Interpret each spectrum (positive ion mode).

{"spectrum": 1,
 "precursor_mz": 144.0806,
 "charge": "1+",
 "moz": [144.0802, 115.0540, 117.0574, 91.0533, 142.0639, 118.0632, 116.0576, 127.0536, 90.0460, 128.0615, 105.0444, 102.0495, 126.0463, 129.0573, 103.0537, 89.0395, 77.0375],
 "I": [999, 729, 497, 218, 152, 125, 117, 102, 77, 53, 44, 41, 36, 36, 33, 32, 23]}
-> Fragment formulas: 127.0536 C10H7+, 115.0540 C9H7+, 91.0533 C7H7+. Composition C10H10N+; not identified further. Class: Indoles and derivatives. tR 2.2 min.

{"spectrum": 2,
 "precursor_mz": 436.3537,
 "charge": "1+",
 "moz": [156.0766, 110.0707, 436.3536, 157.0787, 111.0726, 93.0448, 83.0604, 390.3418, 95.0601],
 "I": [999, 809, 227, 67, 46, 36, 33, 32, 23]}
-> Fragments: 156.0766 C6H10N3O2+, 110.0707 C5H8N3+, 93.0448 C5H5N2+, 83.0604 C4H7N2+. [M+H]+ of His-C19:0 (C25H45N3O3); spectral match. CCCCCCCCCCCCCCCCCCC(=O)NC(Cc1ncc[nH]1)C(=O)O Chain, branch and double-bond positions are not determined. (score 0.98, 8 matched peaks). tR 7.2 min.

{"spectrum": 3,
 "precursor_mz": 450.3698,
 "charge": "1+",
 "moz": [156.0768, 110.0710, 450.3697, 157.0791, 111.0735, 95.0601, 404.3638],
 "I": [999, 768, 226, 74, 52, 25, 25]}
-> Peaks explained: 404.3638 C25H46N3O+, 156.0768 C6H10N3O2+, 110.0710 C5H8N3+, 95.0601 C5H7N2+. [M+H]+, C26H47N3O3, CCCCCCCCCCCCCCCCCCCC(=O)NC(Cc1ncc[nH]1)C(=O)O, His-C20:0 [level 2] Chain, branch and double-bond positions are not determined. tR 7.5 min.

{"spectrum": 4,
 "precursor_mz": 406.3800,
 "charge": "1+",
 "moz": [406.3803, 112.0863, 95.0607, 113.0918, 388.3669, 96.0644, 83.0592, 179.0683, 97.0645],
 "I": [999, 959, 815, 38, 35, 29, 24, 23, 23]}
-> Peaks explained: 112.0863 C5H10N3+, 95.0607 C5H7N2+. C25H48N3O+; most likely C25H47N3O as [M+H]+. No structure assigned. Class: Fatty Acyls. tR 7.6 min.

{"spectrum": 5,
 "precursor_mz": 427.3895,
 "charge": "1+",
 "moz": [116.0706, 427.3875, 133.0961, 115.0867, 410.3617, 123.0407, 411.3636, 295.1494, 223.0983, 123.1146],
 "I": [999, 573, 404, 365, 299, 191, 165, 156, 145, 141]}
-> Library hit: Ornithine-C20:0; C25H50N2O3; [M+H]+; CCCCCCCCCCCCCCCCCCCC(=O)NC(CCCN)C(=O)O. Branching and double-bond position are not determined by this spectrum. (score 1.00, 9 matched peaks). tR 7.9 min.

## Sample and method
Mass spectrometer: maXis
Material: synthetic N-acyl amide mixture from C20:0 fatty acid
Method: LC-MS/MS positive mode, maXis Q-ToF
Run type: standard
Study: Synthetic mixtures of acyl amides
